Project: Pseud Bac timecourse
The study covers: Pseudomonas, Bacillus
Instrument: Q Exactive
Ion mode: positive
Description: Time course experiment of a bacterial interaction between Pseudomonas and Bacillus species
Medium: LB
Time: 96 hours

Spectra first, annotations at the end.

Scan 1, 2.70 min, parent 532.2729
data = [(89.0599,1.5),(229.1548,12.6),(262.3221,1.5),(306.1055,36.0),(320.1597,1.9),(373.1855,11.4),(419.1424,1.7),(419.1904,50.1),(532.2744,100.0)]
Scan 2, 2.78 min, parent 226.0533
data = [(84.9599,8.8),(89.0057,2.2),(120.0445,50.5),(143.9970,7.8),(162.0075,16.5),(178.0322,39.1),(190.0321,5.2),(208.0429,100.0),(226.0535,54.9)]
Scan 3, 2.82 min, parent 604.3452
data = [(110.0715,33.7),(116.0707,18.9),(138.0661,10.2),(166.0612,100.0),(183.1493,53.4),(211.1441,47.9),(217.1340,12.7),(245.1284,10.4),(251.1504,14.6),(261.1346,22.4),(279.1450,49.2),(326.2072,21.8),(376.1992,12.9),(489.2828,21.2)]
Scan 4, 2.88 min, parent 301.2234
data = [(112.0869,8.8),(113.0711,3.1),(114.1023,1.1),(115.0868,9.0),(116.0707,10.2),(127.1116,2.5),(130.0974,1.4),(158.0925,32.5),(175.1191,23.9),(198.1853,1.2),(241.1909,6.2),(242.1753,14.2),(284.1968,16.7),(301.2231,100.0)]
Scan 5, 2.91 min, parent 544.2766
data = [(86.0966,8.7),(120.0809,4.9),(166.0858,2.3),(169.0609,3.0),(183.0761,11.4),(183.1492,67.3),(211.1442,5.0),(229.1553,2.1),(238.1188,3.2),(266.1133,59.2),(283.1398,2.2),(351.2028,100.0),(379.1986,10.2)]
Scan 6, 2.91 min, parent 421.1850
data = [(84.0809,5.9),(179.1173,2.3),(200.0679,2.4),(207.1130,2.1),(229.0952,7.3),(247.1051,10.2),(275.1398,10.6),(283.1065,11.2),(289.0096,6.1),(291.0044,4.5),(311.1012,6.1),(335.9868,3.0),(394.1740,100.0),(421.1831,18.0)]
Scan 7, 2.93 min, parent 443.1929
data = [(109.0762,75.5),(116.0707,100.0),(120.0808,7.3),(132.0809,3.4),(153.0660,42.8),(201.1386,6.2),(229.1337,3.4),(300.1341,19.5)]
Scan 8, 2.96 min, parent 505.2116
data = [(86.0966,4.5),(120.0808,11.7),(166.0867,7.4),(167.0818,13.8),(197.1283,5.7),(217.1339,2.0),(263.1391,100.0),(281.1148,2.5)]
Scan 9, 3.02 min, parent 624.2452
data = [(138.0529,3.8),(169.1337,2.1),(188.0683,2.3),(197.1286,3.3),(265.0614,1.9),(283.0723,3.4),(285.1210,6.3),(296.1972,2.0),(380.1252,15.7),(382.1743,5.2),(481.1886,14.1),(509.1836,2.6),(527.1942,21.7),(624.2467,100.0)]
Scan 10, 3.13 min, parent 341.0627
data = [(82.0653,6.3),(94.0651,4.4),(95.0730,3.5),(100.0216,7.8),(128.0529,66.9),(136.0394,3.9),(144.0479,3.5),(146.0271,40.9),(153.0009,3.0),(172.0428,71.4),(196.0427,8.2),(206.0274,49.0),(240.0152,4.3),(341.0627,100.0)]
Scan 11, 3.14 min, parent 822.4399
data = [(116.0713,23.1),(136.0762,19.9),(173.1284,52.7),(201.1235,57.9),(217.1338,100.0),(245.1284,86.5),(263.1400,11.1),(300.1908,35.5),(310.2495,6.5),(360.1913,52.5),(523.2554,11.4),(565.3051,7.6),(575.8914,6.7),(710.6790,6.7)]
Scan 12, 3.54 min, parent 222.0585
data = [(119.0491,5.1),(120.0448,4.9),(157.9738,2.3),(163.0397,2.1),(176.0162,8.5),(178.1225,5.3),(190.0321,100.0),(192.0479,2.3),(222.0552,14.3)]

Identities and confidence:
1 (532.2729): Unassigned.
2 (226.0533): Ion C10H12NO3S+, likely [M+H]+ of C10H11NO3S; structure open.
Possible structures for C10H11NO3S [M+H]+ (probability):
  OCC1N=C(c2ccccc2O)SC1O (in silico), p=5%
  Oc1ccccc1C1=NC(C(O)O)CS1 (in silico), p=4%
  OCC1(O)CSC(c2ccccc2O)=N1 (in silico), p=3%
  something else, p=88%
3 (604.3452): Ion C29H46N7O7+, likely [M+H]+ of C29H45N7O7; structure open. Likely class: Polypeptides.
4 (301.2234): Peaks explained: 284.1968 C14H26N3O3+, 242.1753 C13H24NO3+, 175.1191 C6H15N4O2+, 158.0925 C6H12N3O2+. Ion C14H29N4O3+, likely [M+H]+ of C14H28N4O3; structure open. Likely class: Carboxylic acids and derivatives. Estimated probability 0.99.
5 (544.2766): Peaks explained: 351.2028 C17H27N4O4+, 266.1133 C12H16N3O4+, 183.1492 C10H19N2O+, 183.0761 C8H11N2O3+. Ion C27H38N5O7+, likely [M+H]+ of C27H37N5O7; structure open. Estimated probability 0.92.
Possible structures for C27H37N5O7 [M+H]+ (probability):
  CCC(C)C(NC(=O)C1CCCN1C(=O)CNC(=O)C1CCC(=O)N1)C(=O)NC(Cc1ccccc1)C(=O)O (in silico), p=21%
  something else, p=79%
6 (421.1850): Main product ions: 394.1740 C20H25N3NaO4+, 283.1065 C14H16N2NaO3+, 247.1051 C11H16N2NaO3+. Ion C21H26N4NaO4+, likely [M+Na]+ of C21H26N4O4; structure open. Estimated probability 0.98.
7 (443.1929): Peaks explained: 300.1341 C16H18N3O3+, 153.0660 C7H9N2O2+, 116.0707 C5H10NO2+, 109.0762 C6H9N2+. Ion C22H27N4O6+, likely [M+H]+ of C22H26N4O6; structure open. Likely class: Carboxylic acids and derivatives. Estimated probability 0.95.
8 (505.2116): Ion formula C24H33N4O6S+; adduct and structure open.
9 (624.2452): Ion C29H39N5NaO7S+, likely [M+Na]+ of C29H39N5O7S; structure open. Estimated probability 0.98.
Possible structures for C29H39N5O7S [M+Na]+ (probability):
  CSCCC(NC(=O)C1CCC(=O)N1)C(=O)N1CCCC1C(=O)NC(Cc1ccccc1)C(=O)N1CCCC1C(=O)O (in silico), p=18%
  something else, p=82%
10 (341.0627): Ion C14H17N2O4S2+, likely [M+H]+ of C14H16N2O4S2; structure open.
11 (822.4399): Peaks explained: 245.1284 C14H17N2O2+, 217.1338 C13H17N2O+, 201.1235 C9H17N2O3+, 173.1284 C8H17N2O2+. Ion C42H60N7O10+, likely [M+H]+ of C42H59N7O10; structure open. Likely class: Carboxylic acids and derivatives. Estimated probability 0.96.
Possible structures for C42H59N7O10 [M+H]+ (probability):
  CC(C)CC(NC(=O)C(N)CO)C(=O)NC(C(=O)NC(Cc1ccc(O)cc1)C(=O)N1CCCC1C(=O)NC(Cc1ccccc1)C(=O)N1CCCC1C(=O)O)C(C)C (in silico), p=8%
  CCC(C)C(NC(=O)C(N)CO)C(=O)NC(C(=O)NC(Cc1ccc(O)cc1)C(=O)N1CCCC1C(=O)NC(Cc1ccccc1)C(=O)N1CCCC1C(=O)O)C(C)C (in silico), p=3%
  something else, p=89%
12 (222.0585): Fragments: 190.0321 C10H8NOS+, 176.0162 C9H6NOS+, 120.0448 C7H6NO+, 119.0491 C8H7O+. Ion formula C11H12NO2S+; adduct and structure open. Estimated probability 1.00.
